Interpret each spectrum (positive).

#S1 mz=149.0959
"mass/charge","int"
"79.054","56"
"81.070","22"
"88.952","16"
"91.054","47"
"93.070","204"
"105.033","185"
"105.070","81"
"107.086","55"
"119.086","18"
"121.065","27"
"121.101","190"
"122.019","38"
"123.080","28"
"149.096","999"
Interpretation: Composition C10H13O+; not identified further. tR 287 s.
Assigned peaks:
149.096 C10H13O+ (precursor)
123.080 C8H11O+ (loss of C2H2)
121.101 C9H13+ (loss of CO)
121.065 C8H9O+ (loss of C2H4)
119.086 C9H11+ (loss of CH2O)
107.086 C8H11+ (loss of C2H2O)
105.070 C8H9+ (loss of C2H4O)
105.033 C7H5O+ (loss of C3H8)
93.070 C7H9+ (loss of C3H4O)
91.054 C7H7+ (loss of C3H6O)
81.070 C6H9+ (loss of C4H4O)
79.054 C6H7+ (loss of C4H6O)

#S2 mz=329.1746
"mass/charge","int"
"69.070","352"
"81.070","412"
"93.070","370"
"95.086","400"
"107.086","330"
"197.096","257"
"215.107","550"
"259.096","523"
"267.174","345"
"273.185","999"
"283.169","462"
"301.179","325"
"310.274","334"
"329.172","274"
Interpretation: Composition C20H25O4+; not identified further. tR 298 s.
Assigned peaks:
329.172 C20H25O4+ (precursor)
301.179 C19H25O3+ (loss of CO)
283.169 C19H23O2+ (loss of CH2O2)
273.185 C18H25O2+ (loss of C2O2)
267.174 C19H23O+ (loss of CH2O3)
259.096 C15H15O4+ (loss of C5H10)
215.107 C14H15O2+
197.096 C14H13O+
107.086 C8H11+
95.086 C7H11+
93.070 C7H9+
81.070 C6H9+
69.070 C5H9+

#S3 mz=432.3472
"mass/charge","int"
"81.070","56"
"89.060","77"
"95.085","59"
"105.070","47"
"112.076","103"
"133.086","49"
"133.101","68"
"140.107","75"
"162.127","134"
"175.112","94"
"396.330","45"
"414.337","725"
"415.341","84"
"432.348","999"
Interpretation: Ion C27H46NO3+, likely [M+H]+ of C27H45NO3; structure open. tR 275 s.
Chance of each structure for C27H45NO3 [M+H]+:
CC1CNC2C(C)C3C(CC4C5CCC6CC(O)CCC6(C)C5CCC43C)OC2(O)C1, p=9%
Peimine, CC1CCC2N(C1)CC1C3CC4C(CC(O)C5CC(O)CCC54C)C3CCC1C2(C)O, p=3%
none of these, p=88%
Assigned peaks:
432.348 C27H46NO3+ (precursor)
414.337 C27H44NO2+ (loss of H2O)
175.112 C12H15O+
162.127 C11H16N+
140.107 C8H14NO+
133.101 C10H13+
112.076 C6H10NO+
105.070 C8H9+
95.085 C7H11+
81.070 C6H9+

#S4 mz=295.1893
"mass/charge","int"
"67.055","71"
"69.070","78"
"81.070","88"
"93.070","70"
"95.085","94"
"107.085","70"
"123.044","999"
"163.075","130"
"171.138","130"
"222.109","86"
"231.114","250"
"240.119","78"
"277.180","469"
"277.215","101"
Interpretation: Composition C17H27O4+; not identified further. tR 306 s.
Assigned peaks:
277.180 C17H25O3+ (loss of H2O)
171.138 C10H19O2+
163.075 C10H11O2+
123.044 C7H7O2+
107.085 C8H11+
95.085 C7H11+
93.070 C7H9+
81.070 C6H9+
69.070 C5H9+
67.055 C5H7+

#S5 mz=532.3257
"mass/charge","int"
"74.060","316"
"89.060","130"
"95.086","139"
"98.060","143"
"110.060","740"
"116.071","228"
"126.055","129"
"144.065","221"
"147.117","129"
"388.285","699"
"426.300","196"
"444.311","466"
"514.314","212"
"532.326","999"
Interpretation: Tentative composition C30H46NO7+. tR 295 s.
Assigned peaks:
532.326 C30H46NO7+ (precursor)
514.314 C30H44NO6+ (loss of H2O)
444.311 C27H42NO4+ (loss of C3H4O3)
426.300 C27H40NO3+
388.285 C24H38NO3+
147.117 C11H15+
144.065 C6H10NO3+
126.055 C6H8NO2+
116.071 C5H10NO2+
110.060 C6H8NO+
98.060 C5H8NO+
95.086 C7H11+
74.060 C3H8NO+

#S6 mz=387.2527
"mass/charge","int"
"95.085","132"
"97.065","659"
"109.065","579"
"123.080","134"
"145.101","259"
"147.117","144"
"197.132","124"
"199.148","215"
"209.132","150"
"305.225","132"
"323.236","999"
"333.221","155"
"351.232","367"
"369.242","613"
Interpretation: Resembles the [M+H]+ spectrum of Prorenoate (CC12CCC(=O)C=C1C1CC1C1C2CCC2(C)C1CCC2(O)CCC(=O)O, m/z 373.2373); the precursor differs by +CH2. Ion C24H35O4+, neutral C24H34O4. The formula is firmer than the structure. tR 305 s.
Assigned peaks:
369.242 C24H33O3+ (loss of H2O)
351.232 C24H31O2+ (loss of 2 H2O)
333.221 C24H29O+ (loss of 3 H2O)
209.132 C16H17+
199.148 C15H19+
197.132 C15H17+
147.117 C11H15+
145.101 C11H13+
123.080 C8H11O+
109.065 C7H9O+
97.065 C6H9O+
95.085 C7H11+

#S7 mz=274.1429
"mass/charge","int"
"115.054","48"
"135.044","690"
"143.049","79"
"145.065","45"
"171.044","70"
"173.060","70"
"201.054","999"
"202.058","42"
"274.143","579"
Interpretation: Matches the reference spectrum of Piperlonguminine. Formula C16H19NO3, ion [M+H]+, structure CC(C)CNC(=O)C=CC=Cc1ccc2c(c1)OCO2. Class: Benzodioxoles. tR 309 s.
Assigned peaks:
274.143 C16H20NO3+ (precursor)
201.054 C12H9O3+ from *C(=O)C=CC=Cc1ccc2c(c1)OCO2
173.060 C11H9O2+ from *C=CC=Cc1ccc2c(c1)OCO2
171.044 C11H7O2+
145.065 C10H9O+
143.049 C10H7O+
135.044 C8H7O2+
115.054 C9H7+

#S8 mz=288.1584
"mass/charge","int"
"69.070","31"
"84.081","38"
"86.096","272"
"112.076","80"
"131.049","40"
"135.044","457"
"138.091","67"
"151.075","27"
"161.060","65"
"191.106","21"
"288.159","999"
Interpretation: [M+H]+, C17H21NO3, c1cc(CCC=CC(=O)N2CCCCC2)cc2c1OCO2, Piperanine [level 2]. Class: Benzodioxoles. tR 312 s.
Assigned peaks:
288.159 C17H22NO3+ (precursor)
161.060 C10H9O2+
138.091 C8H12NO+ from *C=CC(=O)N1CCCCC1
135.044 C8H7O2+ methylenedioxybenzyl or methoxybenzoyl
131.049 C9H7O+
112.076 C6H10NO+ from *C(=O)N1CCCCC1
86.096 C5H12N+ from *N1CCCCC1
84.081 C5H10N+ tetrahydropyridinium (piperidine type)
69.070 C5H9+

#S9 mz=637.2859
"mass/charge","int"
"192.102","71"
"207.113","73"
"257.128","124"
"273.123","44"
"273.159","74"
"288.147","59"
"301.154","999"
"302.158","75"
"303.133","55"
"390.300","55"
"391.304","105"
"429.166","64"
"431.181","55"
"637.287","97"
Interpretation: Unknown. tR 297 s.

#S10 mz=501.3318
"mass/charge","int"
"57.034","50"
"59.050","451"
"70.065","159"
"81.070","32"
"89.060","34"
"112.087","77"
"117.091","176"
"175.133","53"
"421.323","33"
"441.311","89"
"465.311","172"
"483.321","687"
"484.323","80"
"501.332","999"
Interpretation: Composition C29H45N2O5+; not identified further. tR 279 s.
Assigned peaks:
501.332 C29H45N2O5+ (precursor)
483.321 C29H43N2O4+ (loss of H2O)
465.311 C29H41N2O3+ (loss of 2 H2O)
441.311 C27H41N2O3+ (loss of C2H4O2)
421.323 C28H41N2O+ (loss of CH4O4)
175.133 C9H19O3+
117.091 C6H13O2+
81.070 C6H9+
70.065 C4H8N+
59.050 C3H7O+
57.034 C3H5O+

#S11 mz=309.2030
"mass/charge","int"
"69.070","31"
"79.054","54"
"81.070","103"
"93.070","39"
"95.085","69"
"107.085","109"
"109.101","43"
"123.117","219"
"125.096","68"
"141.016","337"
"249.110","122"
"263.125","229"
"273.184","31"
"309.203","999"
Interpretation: Ion C16H30NaO4+, likely [M+Na]+ of C16H30O4; structure open. tR 281 s.
Assigned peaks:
309.203 C16H30NaO4+ (precursor)
141.016 C4H6NaO4+
125.096 C8H13O+
123.117 C9H15+
109.101 C8H13+
107.085 C8H11+
95.085 C7H11+
93.070 C7H9+
81.070 C6H9+
79.054 C6H7+
69.070 C5H9+

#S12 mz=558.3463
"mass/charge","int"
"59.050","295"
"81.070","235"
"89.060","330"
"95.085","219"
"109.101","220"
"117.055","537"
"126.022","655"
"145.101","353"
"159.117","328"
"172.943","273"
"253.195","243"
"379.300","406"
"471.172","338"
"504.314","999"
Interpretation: Ion C29H52NO7S+, likely [M+H]+ of C29H51NO7S; structure open. Class: Steroids and steroid derivatives. tR 281 s.
Assigned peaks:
504.314 C29H46NO4S+ (loss of 3 H2O)
379.300 C27H39O+
253.195 C19H25+
159.117 C12H15+
145.101 C11H13+
126.022 C2H8NO3S+
117.055 C5H9O3+
109.101 C8H13+
95.085 C7H11+
81.070 C6H9+
59.050 C3H7O+

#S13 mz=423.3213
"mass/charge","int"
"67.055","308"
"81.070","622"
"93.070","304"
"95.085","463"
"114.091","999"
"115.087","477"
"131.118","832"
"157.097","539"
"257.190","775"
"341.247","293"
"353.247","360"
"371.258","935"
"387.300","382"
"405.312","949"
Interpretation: Tentative composition C24H43N2O4+. tR 294 s.
Assigned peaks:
405.312 C24H41N2O3+ (loss of H2O)
387.300 C24H39N2O2+ (loss of 2 H2O)
341.247 C23H33O2+ (loss of CH10N2O2)
157.097 C7H13N2O2+
131.118 C6H15N2O+
115.087 C5H11N2O+
114.091 C6H12NO+
95.085 C7H11+
93.070 C7H9+
81.070 C6H9+
67.055 C5H7+

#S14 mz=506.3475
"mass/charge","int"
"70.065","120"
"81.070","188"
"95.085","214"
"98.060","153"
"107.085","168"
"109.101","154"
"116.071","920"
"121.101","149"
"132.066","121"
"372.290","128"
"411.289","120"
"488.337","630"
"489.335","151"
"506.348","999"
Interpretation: Tentative composition C29H48NO6+. tR 299 s.
Assigned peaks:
506.348 C29H48NO6+ (precursor)
488.337 C29H46NO5+ (loss of H2O)
411.289 C27H39O3+ (loss of C2H9NO3)
372.290 C24H38NO2+
132.066 C5H10NO3+
121.101 C9H13+
116.071 C5H10NO2+
109.101 C8H13+
107.085 C8H11+
98.060 C5H8NO+
95.085 C7H11+
81.070 C6H9+
70.065 C4H8N+

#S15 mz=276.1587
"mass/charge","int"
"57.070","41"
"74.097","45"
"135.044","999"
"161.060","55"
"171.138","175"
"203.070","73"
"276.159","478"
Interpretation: Composition C16H22NO3+; not identified further. Class: Benzodioxoles. tR 304 s.
Assigned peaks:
276.159 C16H22NO3+ (precursor)
203.070 C12H11O3+ (loss of C4H11N)
171.138 C10H19O2+
161.060 C10H9O2+
135.044 C8H7O2+
74.097 C4H12N+
57.070 C4H9+

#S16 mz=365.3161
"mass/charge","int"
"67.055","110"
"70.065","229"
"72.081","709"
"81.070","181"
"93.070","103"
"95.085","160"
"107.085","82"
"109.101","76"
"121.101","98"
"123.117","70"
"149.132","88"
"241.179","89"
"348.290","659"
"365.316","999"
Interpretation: Composition C22H41N2O2+; not identified further. tR 292 s.
Assigned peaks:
365.316 C22H41N2O2+ (precursor)
348.290 C22H38NO2+ (loss of NH3)
149.132 C11H17+
123.117 C9H15+
121.101 C9H13+
109.101 C8H13+
107.085 C8H11+
95.085 C7H11+
93.070 C7H9+
81.070 C6H9+
72.081 C4H10N+
70.065 C4H8N+
67.055 C5H7+

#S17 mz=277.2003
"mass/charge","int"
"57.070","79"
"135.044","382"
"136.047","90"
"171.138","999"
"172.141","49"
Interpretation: Ion C14H29O5+, likely [M+H]+ of C14H28O5; structure open. Class: Fatty Acyls. tR 303 s.
Chance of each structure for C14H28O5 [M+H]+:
2-[2-(2-hydroxyethoxy)ethoxy]ethyl octanoate, CCCCCCCC(=O)OCCOCCOCCO, p=46%
none of these, p=54%
Assigned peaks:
171.138 C10H19O2+
57.070 C4H9+

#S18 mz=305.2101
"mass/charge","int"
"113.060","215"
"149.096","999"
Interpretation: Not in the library, but it fragments like 5'-Carboxy-alpha-chromanol (Cc1c(C)c2c(c(C)c1O)CCC(C)(CCCC(C)C(=O)O)O2) offset by -15.9949 = -O. Likely C19H28O3, observed as [M+H]+. Likely change: one oxygen fewer (a deoxy form). Treat the relationship as a lead only. tR 288 s.
Assigned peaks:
149.096 C10H13O+

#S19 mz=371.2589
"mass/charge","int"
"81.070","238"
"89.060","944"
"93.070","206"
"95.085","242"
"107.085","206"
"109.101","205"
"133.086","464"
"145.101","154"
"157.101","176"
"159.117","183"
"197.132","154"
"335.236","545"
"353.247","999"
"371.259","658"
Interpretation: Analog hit: Deoxycholic acid | CC(CCC(=O)O)C1CCC2C3CCC4CC(O)CCC4(C)C3CC(O)C12C | [M+H-H2O]+ | delta -4.0313 | -H4. Ion formula C24H35O3+. The scaffold is a hypothesis. tR 277 s.
Assigned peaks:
371.259 C24H35O3+ (precursor)
353.247 C24H33O2+ (loss of H2O)
335.236 C24H31O+ (loss of 2 H2O)
197.132 C15H17+
159.117 C12H15+
157.101 C12H13+
145.101 C11H13+
109.101 C8H13+
107.085 C8H11+
95.085 C7H11+
93.070 C7H9+
81.070 C6H9+

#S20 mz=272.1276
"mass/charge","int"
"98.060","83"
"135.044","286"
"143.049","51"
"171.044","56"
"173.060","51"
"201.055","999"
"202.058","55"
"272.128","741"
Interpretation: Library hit: Piperyline; C16H17NO3; [M+H]+; O=C(C=CC=Cc1ccc2c(c1)OCO2)N1CCCC1. (Benzodioxoles). tR 293 s.
Assigned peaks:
272.128 C16H18NO3+ (precursor)
201.055 C12H9O3+ from *C(=O)C=CC=Cc1ccc2c(c1)OCO2
173.060 C11H9O2+ from *C=CC=Cc1ccc2c(c1)OCO2
171.044 C11H7O2+
143.049 C10H7O+
135.044 C8H7O2+
98.060 C5H8NO+ from *C(=O)N1CCCC1

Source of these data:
Organism: Homo sapiens
Mass spectrometer: Q Exactive
Study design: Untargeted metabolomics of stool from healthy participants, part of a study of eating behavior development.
Method: C18 RP-UHPLC, Q Exactive, positive mode
Clinical group: healthy
Extract: ethanol-water (9:1)
Material: stool
Data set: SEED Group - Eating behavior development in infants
